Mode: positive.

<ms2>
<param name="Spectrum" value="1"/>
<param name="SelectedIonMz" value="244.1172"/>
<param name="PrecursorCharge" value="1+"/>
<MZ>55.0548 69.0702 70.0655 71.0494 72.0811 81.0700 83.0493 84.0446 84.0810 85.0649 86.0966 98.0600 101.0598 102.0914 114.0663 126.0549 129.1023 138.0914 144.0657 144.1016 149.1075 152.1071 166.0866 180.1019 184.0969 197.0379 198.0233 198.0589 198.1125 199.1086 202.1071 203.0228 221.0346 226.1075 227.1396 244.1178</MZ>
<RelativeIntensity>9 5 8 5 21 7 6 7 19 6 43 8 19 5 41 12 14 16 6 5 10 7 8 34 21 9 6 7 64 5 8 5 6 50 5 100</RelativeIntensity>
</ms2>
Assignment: C11H18NO5+; most likely C11H17NO5 as [M+H]+. No structure assigned. Likely class: Carboxylic acids and derivatives. Estimated probability 0.88. tR 1.2 min.
Chance of each structure for C11H17NO5 [M+H]+: CC(C)C(NC(=O)CC=CCC(=O)O)C(=O)O (in silico) 0.11 | none of these 0.89
Fragment ions: 244.1178 C11H18NO5+ (precursor) | 226.1075 C11H16NO4+ | 202.1071 C9H16NO4+ | 198.1125 C10H16NO3+ | 184.0969 C9H14NO3+ | 180.1019 C10H14NO2+ | 166.0866 C9H12NO2+ | 152.1071 C9H14NO+ | 144.1016 C7H14NO2+ | 144.0657 C6H10NO3+ | 138.0914 C8H12NO+ | 126.0549 C6H8NO2+ | 102.0914 C5H12NO+ | 101.0598 C5H9O2+ | 98.0600 C5H8NO+ | 86.0966 C5H12N+ | 85.0649 C5H9O+ | 84.0810 C5H10N+ | 84.0446 C4H6NO+ | 83.0493 C5H7O+ | 81.0700 C6H9+ | 72.0811 C4H10N+ | 71.0494 C4H7O+ | 70.0655 C4H8N+ | 69.0702 C5H9+ | 55.0548 C4H7+

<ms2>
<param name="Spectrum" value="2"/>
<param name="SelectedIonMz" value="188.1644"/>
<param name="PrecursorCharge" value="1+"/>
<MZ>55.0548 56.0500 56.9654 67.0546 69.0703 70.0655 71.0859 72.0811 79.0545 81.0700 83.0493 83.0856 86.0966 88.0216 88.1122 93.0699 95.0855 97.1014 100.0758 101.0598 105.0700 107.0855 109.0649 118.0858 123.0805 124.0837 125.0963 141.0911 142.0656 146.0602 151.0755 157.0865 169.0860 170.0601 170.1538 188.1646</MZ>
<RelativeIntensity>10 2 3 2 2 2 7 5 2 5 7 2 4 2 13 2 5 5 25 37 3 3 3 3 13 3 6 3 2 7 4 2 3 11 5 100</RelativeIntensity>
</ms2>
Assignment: C10H22NO2+; most likely C10H21NO2 as [M+H]+. No structure assigned. Estimated probability 0.98. tR 1.3 min.
Fragment ions: 188.1646 C10H22NO2+ (precursor) | 170.1538 C10H20NO+ | 125.0963 C8H13O+ | 118.0858 C5H12NO2+ | 107.0855 C8H11+ | 101.0598 C5H9O2+ | 100.0758 C5H10NO+ | 97.1014 C7H13+ | 95.0855 C7H11+ | 93.0699 C7H9+ | 88.1122 C5H14N+ | 86.0966 C5H12N+ | 83.0856 C6H11+ | 83.0493 C5H7O+ | 81.0700 C6H9+ | 79.0545 C6H7+ | 72.0811 C4H10N+ | 71.0859 C5H11+ | 70.0655 C4H8N+ | 69.0703 C5H9+ | 67.0546 C5H7+ | 56.0500 C3H6N+ | 55.0548 C4H7+

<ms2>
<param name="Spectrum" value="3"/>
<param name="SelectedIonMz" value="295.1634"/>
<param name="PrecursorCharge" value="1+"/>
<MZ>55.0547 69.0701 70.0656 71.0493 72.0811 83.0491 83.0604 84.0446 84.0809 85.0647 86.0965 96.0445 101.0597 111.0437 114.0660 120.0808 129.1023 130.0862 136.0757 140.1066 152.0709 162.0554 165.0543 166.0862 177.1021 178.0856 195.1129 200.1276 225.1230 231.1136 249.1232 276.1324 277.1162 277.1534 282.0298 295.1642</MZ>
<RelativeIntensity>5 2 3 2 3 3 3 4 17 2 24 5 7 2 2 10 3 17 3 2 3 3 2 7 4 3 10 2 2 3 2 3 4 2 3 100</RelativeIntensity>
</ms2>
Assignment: The ion is C15H23N2O4+. Estimated probability 0.97. tR 0.7 min.
Chance of each structure for C15H22N2O4 [M+H]+: NCCCCC(NC(Cc1ccccc1)C(=O)O)C(=O)O 0.11 | none of these 0.89
Fragment ions: 295.1642 C15H23N2O4+ (precursor) | 277.1534 C15H21N2O3+ | 249.1232 C13H17N2O3+ | 231.1136 C13H15N2O2+ | 225.1230 C11H17N2O3+ | 200.1276 C10H18NO3+ | 195.1129 C10H15N2O2+ | 178.0856 C10H12NO2+ | 177.1021 C10H13N2O+ | 166.0862 C9H12NO2+ | 165.0543 C9H9O3+ | 162.0554 C9H8NO2+ | 152.0709 C8H10NO2+ | 140.1066 C8H14NO+ | 136.0757 C8H10NO+ | 130.0862 C6H12NO2+ | 129.1023 C6H13N2O+ | 120.0808 C8H10N+ | 111.0437 C6H7O2+ | 101.0597 C5H9O2+ | 96.0445 C5H6NO+ | 86.0965 C5H12N+ | 85.0647 C5H9O+ | 84.0809 C5H10N+ | 84.0446 C4H6NO+ | 83.0604 C4H7N2+ | 83.0491 C5H7O+ | 72.0811 C4H10N+ | 71.0493 C4H7O+ | 70.0656 C4H8N+ | 69.0701 C5H9+ | 55.0547 C4H7+

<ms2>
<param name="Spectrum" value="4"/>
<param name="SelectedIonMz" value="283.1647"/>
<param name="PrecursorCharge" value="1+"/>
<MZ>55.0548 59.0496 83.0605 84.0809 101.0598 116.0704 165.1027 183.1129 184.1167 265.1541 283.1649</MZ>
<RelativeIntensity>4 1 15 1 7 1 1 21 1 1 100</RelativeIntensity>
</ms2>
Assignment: Ion formula probably C14H23N2O4+. Estimated probability 0.62. tR 1.2 min.
Chance of each structure for C14H23N2O4 [M]+: Cc1n(CCCCC(=O)O)cc[n+]1CCCCC(=O)O (in silico) 0.16 | none of these 0.84
Fragment ions: 283.1649 C14H23N2O4+ (precursor) | 183.1129 C9H15N2O2+ | 101.0598 C5H9O2+ | 83.0605 C4H7N2+ | 55.0548 C4H7+

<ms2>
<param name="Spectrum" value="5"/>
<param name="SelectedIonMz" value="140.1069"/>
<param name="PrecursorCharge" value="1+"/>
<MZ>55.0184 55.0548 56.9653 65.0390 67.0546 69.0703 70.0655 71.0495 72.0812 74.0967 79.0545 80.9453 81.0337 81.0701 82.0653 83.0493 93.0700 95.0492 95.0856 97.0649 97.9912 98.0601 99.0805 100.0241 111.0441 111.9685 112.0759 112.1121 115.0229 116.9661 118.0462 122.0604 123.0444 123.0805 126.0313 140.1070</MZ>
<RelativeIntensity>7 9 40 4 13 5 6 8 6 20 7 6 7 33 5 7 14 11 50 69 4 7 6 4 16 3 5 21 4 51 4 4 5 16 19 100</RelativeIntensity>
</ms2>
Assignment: The ion is C8H14NO+. Estimated probability 0.93. tR 1.1 min.
Fragment ions: 140.1070 C8H14NO+ (precursor) | 123.0805 C8H11O+ | 112.1121 C7H14N+ | 112.0759 C6H10NO+ | 99.0805 C6H11O+ | 98.0601 C5H8NO+ | 97.0649 C6H9O+ | 95.0856 C7H11+ | 95.0492 C6H7O+ | 93.0700 C7H9+ | 83.0493 C5H7O+ | 82.0653 C5H8N+ | 81.0701 C6H9+ | 81.0337 C5H5O+ | 79.0545 C6H7+ | 74.0967 C4H12N+ | 72.0812 C4H10N+ | 71.0495 C4H7O+ | 70.0655 C4H8N+ | 69.0703 C5H9+ | 67.0546 C5H7+ | 65.0390 C5H5+ | 55.0548 C4H7+ | 55.0184 C3H3O+

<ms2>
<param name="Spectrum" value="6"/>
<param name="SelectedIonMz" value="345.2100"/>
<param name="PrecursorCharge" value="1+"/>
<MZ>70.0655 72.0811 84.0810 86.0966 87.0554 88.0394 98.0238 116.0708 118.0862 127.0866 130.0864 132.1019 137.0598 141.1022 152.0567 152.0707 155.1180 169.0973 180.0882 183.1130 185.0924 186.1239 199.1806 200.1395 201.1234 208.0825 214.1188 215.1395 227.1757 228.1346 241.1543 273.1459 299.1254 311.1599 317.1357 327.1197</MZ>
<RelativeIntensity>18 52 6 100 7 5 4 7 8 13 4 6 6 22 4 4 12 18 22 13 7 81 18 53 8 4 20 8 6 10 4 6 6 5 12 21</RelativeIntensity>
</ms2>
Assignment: C15H29N4O5+; most likely C15H28N4O5 as [M+H]+. No structure assigned. Estimated probability 0.97. tR 1.7 min.
Fragment ions: 273.1459 C12H21N2O5+ | 241.1543 C12H21N2O3+ | 228.1346 C10H18N3O3+ | 227.1757 C12H23N2O2+ | 215.1395 C10H19N2O3+ | 214.1188 C9H16N3O3+ | 201.1234 C9H17N2O3+ | 200.1395 C9H18N3O2+ | 199.1806 C11H23N2O+ | 186.1239 C8H16N3O2+ | 185.0924 C8H13N2O3+ | 183.1130 C9H15N2O2+ | 180.0882 C9H12N2O2+• | 169.0973 C8H13N2O2+ | 155.1180 C8H15N2O+ | 152.0707 C8H10NO2+ | 141.1022 C7H13N2O+ | 137.0598 C8H9O2+ | 132.1019 C6H14NO2+ | 127.0866 C6H11N2O+ | 118.0862 C5H12NO2+ | 116.0708 C5H10NO2+ | 88.0394 C3H6NO2+ | 87.0554 C3H7N2O+ | 86.0966 C5H12N+ | 84.0810 C5H10N+ | 72.0811 C4H10N+ | 70.0655 C4H8N+

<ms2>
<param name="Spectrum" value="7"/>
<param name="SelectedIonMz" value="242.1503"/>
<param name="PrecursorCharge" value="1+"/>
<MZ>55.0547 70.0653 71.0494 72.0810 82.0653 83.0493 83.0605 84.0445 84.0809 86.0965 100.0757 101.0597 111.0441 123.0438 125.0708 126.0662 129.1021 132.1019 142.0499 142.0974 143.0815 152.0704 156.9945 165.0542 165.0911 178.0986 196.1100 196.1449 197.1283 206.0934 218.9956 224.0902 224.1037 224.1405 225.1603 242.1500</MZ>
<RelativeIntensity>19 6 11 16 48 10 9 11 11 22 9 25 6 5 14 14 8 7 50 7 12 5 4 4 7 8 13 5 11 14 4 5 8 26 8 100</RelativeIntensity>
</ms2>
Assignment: The ion is C11H20N3O3+. Estimated probability 0.95. tR 0.7 min.
Fragment ions: 242.1500 C11H20N3O3+ (precursor) | 224.1405 C11H18N3O2+ | 197.1283 C10H17N2O2+ | 196.1449 C10H18N3O+ | 165.0911 C10H13O2+ | 152.0704 C8H10NO2+ | 143.0815 C6H11N2O2+ | 142.0974 C6H12N3O+ | 142.0499 C6H8NO3+ | 132.1019 C6H14NO2+ | 129.1021 C6H13N2O+ | 126.0662 C5H8N3O+ | 125.0708 C6H9N2O+ | 123.0438 C7H7O2+ | 111.0441 C6H7O2+ | 101.0597 C5H9O2+ | 100.0757 C5H10NO+ | 86.0965 C5H12N+ | 84.0809 C5H10N+ | 84.0445 C4H6NO+ | 83.0605 C4H7N2+ | 83.0493 C5H7O+ | 82.0653 C5H8N+ | 72.0810 C4H10N+ | 71.0494 C4H7O+ | 70.0653 C4H8N+ | 55.0547 C4H7+

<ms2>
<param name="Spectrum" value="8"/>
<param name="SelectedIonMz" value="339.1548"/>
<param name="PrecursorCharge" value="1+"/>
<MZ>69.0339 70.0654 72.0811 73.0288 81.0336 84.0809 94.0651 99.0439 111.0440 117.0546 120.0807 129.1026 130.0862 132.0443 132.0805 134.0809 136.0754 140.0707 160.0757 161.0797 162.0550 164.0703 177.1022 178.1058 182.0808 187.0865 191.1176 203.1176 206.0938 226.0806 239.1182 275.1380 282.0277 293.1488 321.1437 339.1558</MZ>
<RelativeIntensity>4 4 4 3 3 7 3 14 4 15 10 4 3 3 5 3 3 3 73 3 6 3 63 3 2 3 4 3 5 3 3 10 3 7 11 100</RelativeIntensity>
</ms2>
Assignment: C16H23N2O6+; most likely C16H22N2O6 as [M+H]+. No structure assigned. Estimated probability 0.96. tR 0.9 min.
Fragment ions: 339.1558 C16H23N2O6+ (precursor) | 321.1437 C16H21N2O5+ | 293.1488 C15H21N2O4+ | 275.1380 C15H19N2O3+ | 239.1182 C15H15N2O+ | 203.1176 C12H15N2O+ | 191.1176 C11H15N2O+ | 177.1022 C10H13N2O+ | 164.0703 C9H10NO2+ | 162.0550 C9H8NO2+ | 160.0757 C10H10NO+ | 136.0754 C8H10NO+ | 134.0809 C5H12NO3+ | 132.0805 C9H10N+ | 130.0862 C6H12NO2+ | 129.1026 C6H13N2O+ | 120.0807 C8H10N+ | 117.0546 C5H9O3+ | 111.0440 C6H7O2+ | 99.0439 C5H7O2+ | 84.0809 C5H10N+ | 72.0811 C4H10N+ | 70.0654 C4H8N+ | 69.0339 C4H5O+

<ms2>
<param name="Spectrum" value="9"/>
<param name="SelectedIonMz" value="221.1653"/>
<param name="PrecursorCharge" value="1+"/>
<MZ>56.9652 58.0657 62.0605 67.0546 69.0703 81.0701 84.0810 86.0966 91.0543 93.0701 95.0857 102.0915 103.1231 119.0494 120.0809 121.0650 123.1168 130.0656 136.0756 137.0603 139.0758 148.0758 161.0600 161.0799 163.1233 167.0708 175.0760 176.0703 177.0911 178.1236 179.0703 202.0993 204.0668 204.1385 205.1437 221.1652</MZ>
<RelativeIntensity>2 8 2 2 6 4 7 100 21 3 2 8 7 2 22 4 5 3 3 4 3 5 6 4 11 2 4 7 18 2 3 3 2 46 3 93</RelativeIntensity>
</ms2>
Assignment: C13H21N2O+; most likely C13H20N2O as [M+H]+. No structure assigned. Likely class: Benzene and substituted derivatives. Estimated probability 0.94. tR 1.6 min.
Chance of each structure for C13H20N2O [M+H]+: N-(5-aminopentyl)-2-phenylacetamide, NCCCCCNC(=O)Cc1ccccc1 (in silico) 0.23 | none of these 0.77
Fragment ions: 221.1652 C13H21N2O+ (precursor) | 204.1385 C13H18NO+ | 163.1233 C10H15N2+ | 148.0758 C9H10NO+ | 123.1168 C9H15+ | 120.0809 C8H10N+ | 103.1231 C5H15N2+ | 102.0915 C5H12NO+ | 91.0543 C7H7+ | 86.0966 C5H12N+ | 84.0810 C5H10N+ | 69.0703 C5H9+ | 58.0657 C3H8N+

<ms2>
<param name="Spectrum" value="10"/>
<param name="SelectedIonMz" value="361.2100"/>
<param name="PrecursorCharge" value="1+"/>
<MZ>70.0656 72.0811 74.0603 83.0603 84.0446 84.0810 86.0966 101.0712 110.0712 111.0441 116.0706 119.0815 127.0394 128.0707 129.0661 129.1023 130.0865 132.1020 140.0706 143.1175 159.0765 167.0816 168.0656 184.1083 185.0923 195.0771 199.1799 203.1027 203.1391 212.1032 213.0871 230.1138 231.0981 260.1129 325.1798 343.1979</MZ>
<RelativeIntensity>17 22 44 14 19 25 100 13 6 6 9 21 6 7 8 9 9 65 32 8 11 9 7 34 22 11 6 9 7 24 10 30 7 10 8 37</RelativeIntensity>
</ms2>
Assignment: C15H29N4O6+; most likely C15H28N4O6 as [M+H]+. No structure assigned. Estimated probability 0.99. tR 1.0 min.
Fragment ions: 343.1979 C15H27N4O5+ | 260.1129 C11H18NO6+ | 231.0981 C9H15N2O5+ | 230.1138 C9H16N3O4+ | 213.0871 C9H13N2O4+ | 212.1032 C9H14N3O3+ | 203.1391 C9H19N2O3+ | 203.1027 C8H15N2O4+ | 199.1799 C11H23N2O+ | 195.0771 C9H11N2O3+ | 185.0923 C8H13N2O3+ | 184.1083 C8H14N3O2+ | 168.0656 C8H10NO3+ | 167.0816 C8H11N2O2+ | 159.0765 C6H11N2O3+ | 143.1175 C7H15N2O+ | 140.0706 C7H10NO2+ | 132.1020 C6H14NO2+ | 130.0865 C6H12NO2+ | 129.1023 C6H13N2O+ | 129.0661 C5H9N2O2+ | 128.0707 C6H10NO2+ | 127.0394 C6H7O3+ | 119.0815 C4H11N2O2+ | 116.0706 C5H10NO2+ | 111.0441 C6H7O2+ | 110.0712 C5H8N3+ | 101.0712 C4H9N2O+ | 86.0966 C5H12N+ | 84.0810 C5H10N+ | 84.0446 C4H6NO+ | 83.0603 C4H7N2+ | 74.0603 C3H8NO+ | 72.0811 C4H10N+ | 70.0656 C4H8N+

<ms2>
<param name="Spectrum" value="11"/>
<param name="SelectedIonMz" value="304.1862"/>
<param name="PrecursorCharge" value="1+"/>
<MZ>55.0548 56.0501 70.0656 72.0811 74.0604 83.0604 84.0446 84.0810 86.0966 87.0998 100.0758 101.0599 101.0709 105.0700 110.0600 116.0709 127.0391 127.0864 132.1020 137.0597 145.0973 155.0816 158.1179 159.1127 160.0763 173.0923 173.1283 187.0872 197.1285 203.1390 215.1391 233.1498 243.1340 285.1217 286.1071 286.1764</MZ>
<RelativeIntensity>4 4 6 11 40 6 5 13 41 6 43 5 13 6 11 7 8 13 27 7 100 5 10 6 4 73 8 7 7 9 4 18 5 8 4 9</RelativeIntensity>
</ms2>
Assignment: C13H26N3O5+; most likely C13H25N3O5 as [M+H]+. No structure assigned. Estimated probability 0.98. tR 1.1 min.
Chance of each structure for C13H25N3O5 [M+H]+: Ala-Thr-Leu, CC(C)CC(NC(=O)C(NC(=O)C(C)N)C(C)O)C(=O)O 0.11 | Thr-Ala-Leu, CC(C)CC(NC(=O)C(C)NC(=O)C(N)C(C)O)C(=O)O 0.06 | Ala-Thr-Ile, CCC(C)C(NC(=O)C(NC(=O)C(C)N)C(C)O)C(=O)O 0.04 | none of these 0.79
Fragment ions: 286.1764 C13H24N3O4+ | 243.1340 C11H19N2O4+ | 233.1498 C10H21N2O4+ | 215.1391 C10H19N2O3+ | 203.1390 C9H19N2O3+ | 197.1285 C10H17N2O2+ | 187.0872 C11H11N2O+ | 173.1283 C8H17N2O2+ | 173.0923 C7H13N2O3+ | 160.0763 C10H10NO+ | 159.1127 C7H15N2O2+ | 158.1179 C8H16NO2+ | 155.0816 C7H11N2O2+ | 145.0973 C6H13N2O2+ | 137.0597 C8H9O2+ | 132.1020 C6H14NO2+ | 127.0864 C6H11N2O+ | 127.0391 C6H7O3+ | 116.0709 C5H10NO2+ | 110.0600 C6H8NO+ | 105.0700 C8H9+ | 101.0709 C4H9N2O+ | 101.0599 C5H9O2+ | 100.0758 C5H10NO+ | 86.0966 C5H12N+ | 84.0810 C5H10N+ | 84.0446 C4H6NO+ | 83.0604 C4H7N2+ | 74.0604 C3H8NO+ | 72.0811 C4H10N+ | 70.0656 C4H8N+ | 56.0501 C3H6N+ | 55.0548 C4H7+

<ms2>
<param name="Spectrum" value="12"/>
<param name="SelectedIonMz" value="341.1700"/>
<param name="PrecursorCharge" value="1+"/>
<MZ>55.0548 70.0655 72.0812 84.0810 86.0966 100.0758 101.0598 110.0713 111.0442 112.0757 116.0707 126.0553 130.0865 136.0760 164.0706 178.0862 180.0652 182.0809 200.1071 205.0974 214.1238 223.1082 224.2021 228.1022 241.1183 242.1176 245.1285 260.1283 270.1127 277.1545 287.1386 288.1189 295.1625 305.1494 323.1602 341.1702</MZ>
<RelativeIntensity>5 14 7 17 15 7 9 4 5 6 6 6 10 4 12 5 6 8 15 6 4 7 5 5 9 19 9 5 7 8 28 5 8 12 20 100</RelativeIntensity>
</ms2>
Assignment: C16H25N2O6+; most likely C16H24N2O6 as [M+H]+. No structure assigned. Estimated probability 0.98. tR 1.8 min.
Chance of each structure for C16H24N2O6 [M+H]+: Miridesap, O=C(O)C1CCCN1C(=O)CCCCC(=O)N1CCCC1C(=O)O 0.28 | CC(C)C(C(=O)O)N1C(=O)C=C(CC(N)CCCCC(=O)O)C1=O 0.09 | CC12C(=O)N(C(CCCCN)C(=O)O)C(=O)C1(C)C1OC2CC1O (in silico) 0.04 | CC12C(=O)N(C(CCCCN)C(=O)O)C(=O)C1(CO)C1CCC2O1 (in silico) 0.03 | none of these 0.56
Fragment ions: 341.1702 C16H25N2O6+ (precursor) | 323.1602 C16H23N2O5+ | 305.1494 C16H21N2O4+ | 287.1386 C16H19N2O3+ | 277.1545 C15H21N2O3+ | 270.1127 C16H16NO3+ | 260.1283 C15H18NO3+ | 245.1285 C14H17N2O2+ | 242.1176 C15H16NO2+ | 241.1183 C11H17N2O4+ | 228.1022 C14H14NO2+ | 223.1082 C11H15N2O3+ | 214.1238 C14H16NO+ | 205.0974 C11H13N2O2+ | 200.1071 C13H14NO+ | 182.0809 C9H12NO3+ | 180.0652 C9H10NO3+ | 178.0862 C10H12NO2+ | 164.0706 C9H10NO2+ | 136.0760 C8H10NO+ | 130.0865 C6H12NO2+ | 126.0553 C6H8NO2+ | 116.0707 C5H10NO2+ | 112.0757 C6H10NO+ | 111.0442 C6H7O2+ | 101.0598 C5H9O2+ | 100.0758 C5H10NO+ | 86.0966 C5H12N+ | 84.0810 C5H10N+ | 72.0812 C4H10N+ | 70.0655 C4H8N+ | 55.0548 C4H7+

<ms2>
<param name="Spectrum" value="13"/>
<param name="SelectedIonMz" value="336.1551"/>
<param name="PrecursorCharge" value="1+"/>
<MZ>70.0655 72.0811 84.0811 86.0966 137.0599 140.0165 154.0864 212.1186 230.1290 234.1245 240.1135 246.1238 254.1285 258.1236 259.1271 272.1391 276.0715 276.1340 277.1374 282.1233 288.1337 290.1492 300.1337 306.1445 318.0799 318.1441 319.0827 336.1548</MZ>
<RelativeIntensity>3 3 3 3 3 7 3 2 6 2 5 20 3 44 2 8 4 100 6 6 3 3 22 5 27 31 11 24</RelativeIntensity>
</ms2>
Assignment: C16H22N3O5+; most likely C16H21N3O5 as [M+H]+. No structure assigned. Estimated probability 0.93. tR 1.5 min.
Fragment ions: 336.1548 C16H22N3O5+ (precursor) | 318.1441 C16H20N3O4+ | 306.1445 C15H20N3O4+ | 300.1337 C16H18N3O3+ | 282.1233 C16H16N3O2+ | 276.1340 C14H18N3O3+ | 272.1391 C15H18N3O2+ | 258.1236 C14H16N3O2+ | 246.1238 C13H16N3O2+ | 240.1135 C14H14N3O+ | 230.1290 C13H16N3O+

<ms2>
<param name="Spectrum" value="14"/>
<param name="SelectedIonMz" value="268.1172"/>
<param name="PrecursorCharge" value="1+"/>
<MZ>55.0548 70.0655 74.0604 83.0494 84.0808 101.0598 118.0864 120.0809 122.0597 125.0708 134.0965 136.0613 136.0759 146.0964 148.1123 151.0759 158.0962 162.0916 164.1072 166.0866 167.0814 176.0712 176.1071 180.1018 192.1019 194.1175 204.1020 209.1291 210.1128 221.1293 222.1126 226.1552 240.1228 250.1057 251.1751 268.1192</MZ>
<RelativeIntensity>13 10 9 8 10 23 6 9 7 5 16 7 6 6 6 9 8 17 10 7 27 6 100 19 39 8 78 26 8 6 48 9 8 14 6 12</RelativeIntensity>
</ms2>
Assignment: The ion is C13H18NO5+. Estimated probability 0.99. tR 1.3 min.
Fragment ions: 268.1192 C13H18NO5+ (precursor) | 250.1057 C13H16NO4+ | 240.1228 C12H18NO4+ | 222.1126 C12H16NO3+ | 210.1128 C11H16NO3+ | 204.1020 C12H14NO2+ | 194.1175 C11H16NO2+ | 192.1019 C11H14NO2+ | 180.1018 C10H14NO2+ | 176.1071 C11H14NO+ | 176.0712 C10H10NO2+ | 166.0866 C9H12NO2+ | 164.1072 C10H14NO+ | 162.0916 C10H12NO+ | 158.0962 C11H12N+ | 151.0759 C9H11O2+ | 148.1123 C10H14N+ | 146.0964 C10H12N+ | 136.0759 C8H10NO+ | 136.0613 C4H10NO4+ | 134.0965 C9H12N+ | 122.0597 C7H8NO+ | 120.0809 C8H10N+ | 118.0864 C5H12NO2+ | 101.0598 C5H9O2+ | 84.0808 C5H10N+ | 83.0494 C5H7O+ | 74.0604 C3H8NO+ | 70.0655 C4H8N+ | 55.0548 C4H7+

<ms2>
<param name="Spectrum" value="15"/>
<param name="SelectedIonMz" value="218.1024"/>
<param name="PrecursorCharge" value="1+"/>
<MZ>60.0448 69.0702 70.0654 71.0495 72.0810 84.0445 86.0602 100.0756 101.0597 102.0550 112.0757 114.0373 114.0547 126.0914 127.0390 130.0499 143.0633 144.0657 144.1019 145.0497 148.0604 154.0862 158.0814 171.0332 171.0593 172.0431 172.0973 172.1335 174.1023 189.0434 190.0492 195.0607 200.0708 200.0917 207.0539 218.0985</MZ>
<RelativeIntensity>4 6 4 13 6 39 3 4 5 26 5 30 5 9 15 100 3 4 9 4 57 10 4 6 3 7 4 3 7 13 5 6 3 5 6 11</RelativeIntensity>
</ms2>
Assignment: C9H16NO5+; most likely C9H15NO5 as [M+H]+. No structure assigned. Likely class: Carboxylic acids and derivatives. Estimated probability 0.91. tR 0.7 min.
Chance of each structure for C9H15NO5 [M+H]+: 2-(butanoylamino)pentanedioic acid, CCCC(=O)NC(CCC(=O)O)C(=O)O 0.40 | none of these 0.60
Fragment ions: 200.0917 C9H14NO4+ | 172.0973 C8H14NO3+ | 158.0814 C7H12NO3+ | 154.0862 C8H12NO2+ | 148.0604 C5H10NO4+ | 145.0497 C6H9O4+ | 144.1019 C7H14NO2+ | 130.0499 C5H8NO3+ | 127.0390 C6H7O3+ | 126.0914 C7H12NO+ | 114.0547 C5H8NO2+ | 112.0757 C6H10NO+ | 102.0550 C4H8NO2+ | 101.0597 C5H9O2+ | 100.0756 C5H10NO+ | 84.0445 C4H6NO+ | 72.0810 C4H10N+ | 71.0495 C4H7O+ | 69.0702 C5H9+ | 60.0448 C2H6NO+

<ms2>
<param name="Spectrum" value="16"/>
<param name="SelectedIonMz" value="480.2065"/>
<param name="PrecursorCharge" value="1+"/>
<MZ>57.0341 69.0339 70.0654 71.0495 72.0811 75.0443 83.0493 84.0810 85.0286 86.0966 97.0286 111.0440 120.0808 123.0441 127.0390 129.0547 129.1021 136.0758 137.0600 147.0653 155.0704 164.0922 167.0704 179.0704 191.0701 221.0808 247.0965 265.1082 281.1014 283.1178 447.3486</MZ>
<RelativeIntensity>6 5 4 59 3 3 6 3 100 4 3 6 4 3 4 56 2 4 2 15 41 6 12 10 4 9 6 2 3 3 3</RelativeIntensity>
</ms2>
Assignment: C20H34NO12+; most likely C20H30O12 as [M+NH4]+. No structure assigned. Likely class: Organooxygen compounds. Estimated probability 0.98. tR 1.5 min.
Chance of each structure for C20H30O12 [M+NH4]+: COc1ccc(OC2OC(COC3OC(C)C(O)C(O)C3O)C(O)C(O)C2O)cc1OC 0.11 | COc1ccc(OC2OC(CO)C(O)C(O)C2OC2OC(C)C(O)C(O)C2O)cc1OC (in silico) 0.07 | COc1ccc(OC2OC(COC3OC(C)C(O)C(O)C3O)C(O)C(O)C2O)c(OC)c1 (in silico) 0.03 | none of these 0.79
Fragment ions: 247.0965 C14H15O4+ | 221.0808 C12H13O4+ | 179.0704 C10H11O3+ | 167.0704 C9H11O3+ | 164.0922 C6H14NO4+ | 155.0704 C8H11O3+ | 147.0653 C6H11O4+ | 129.0547 C6H9O3+ | 111.0440 C6H7O2+ | 85.0286 C4H5O2+ | 83.0493 C5H7O+ | 71.0495 C4H7O+ | 69.0339 C4H5O+ | 57.0341 C3H5O+

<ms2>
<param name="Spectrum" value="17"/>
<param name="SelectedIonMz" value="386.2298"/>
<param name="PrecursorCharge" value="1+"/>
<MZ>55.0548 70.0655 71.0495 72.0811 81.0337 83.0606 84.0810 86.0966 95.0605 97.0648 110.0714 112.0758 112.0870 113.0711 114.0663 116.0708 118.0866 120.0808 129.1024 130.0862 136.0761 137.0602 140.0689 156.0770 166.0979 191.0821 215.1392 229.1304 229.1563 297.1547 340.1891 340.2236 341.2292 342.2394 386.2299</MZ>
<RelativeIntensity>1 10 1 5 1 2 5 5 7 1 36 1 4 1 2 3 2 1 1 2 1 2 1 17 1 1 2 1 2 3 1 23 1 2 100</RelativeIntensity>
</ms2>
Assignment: Ion formula probably C18H32N3O6+. Estimated probability 0.89. tR 1.6 min.
Fragment ions: 386.2299 C18H32N3O6+ (precursor) | 342.2394 C17H32N3O4+ | 340.2236 C17H30N3O4+ | 229.1563 C11H21N2O3+ | 215.1392 C10H19N2O3+ | 156.0770 C6H10N3O2+ | 137.0602 C8H9O2+ | 130.0862 C6H12NO2+ | 118.0866 C5H12NO2+ | 116.0708 C5H10NO2+ | 114.0663 C4H8N3O+ | 113.0711 C5H9N2O+ | 112.0870 C5H10N3+ | 110.0714 C5H8N3+ | 95.0605 C5H7N2+ | 86.0966 C5H12N+ | 84.0810 C5H10N+ | 83.0606 C4H7N2+ | 72.0811 C4H10N+ | 70.0655 C4H8N+

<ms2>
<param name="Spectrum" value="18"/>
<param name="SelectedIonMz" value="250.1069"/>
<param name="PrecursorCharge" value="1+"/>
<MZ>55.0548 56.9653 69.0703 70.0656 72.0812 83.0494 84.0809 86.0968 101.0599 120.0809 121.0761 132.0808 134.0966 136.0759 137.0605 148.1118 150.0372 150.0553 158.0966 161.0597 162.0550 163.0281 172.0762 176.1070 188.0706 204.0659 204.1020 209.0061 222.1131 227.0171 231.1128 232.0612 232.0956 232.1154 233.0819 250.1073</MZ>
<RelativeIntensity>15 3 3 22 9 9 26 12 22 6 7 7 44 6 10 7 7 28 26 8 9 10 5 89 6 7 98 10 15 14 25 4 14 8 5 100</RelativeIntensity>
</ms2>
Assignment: The ion is C13H16NO4+. Estimated probability 1.00. tR 1.2 min.
Fragment ions: 250.1073 C13H16NO4+ (precursor) | 233.0819 C13H13O4+ | 232.0956 C13H14NO3+ | 222.1131 C12H16NO3+ | 204.1020 C12H14NO2+ | 204.0659 C11H10NO3+ | 188.0706 C11H10NO2+ | 176.1070 C11H14NO+ | 172.0762 C11H10NO+ | 162.0550 C9H8NO2+ | 161.0597 C10H9O2+ | 158.0966 C11H12N+ | 150.0553 C8H8NO2+ | 148.1118 C10H14N+ | 137.0605 C8H9O2+ | 136.0759 C8H10NO+ | 134.0966 C9H12N+ | 132.0808 C9H10N+ | 120.0809 C8H10N+ | 101.0599 C5H9O2+ | 86.0968 C5H12N+ | 84.0809 C5H10N+ | 83.0494 C5H7O+ | 72.0812 C4H10N+ | 70.0656 C4H8N+ | 55.0548 C4H7+

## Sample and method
Organism or sample type: Homo sapiens
Acquired on: Q Exactive
Run details: method: C18 positive ESI, Q Exactive; clinical group: healthy; material: feces; extract: ethanol-water (9:1)
Title: Amerindians UrbanizationGradient
MassIVE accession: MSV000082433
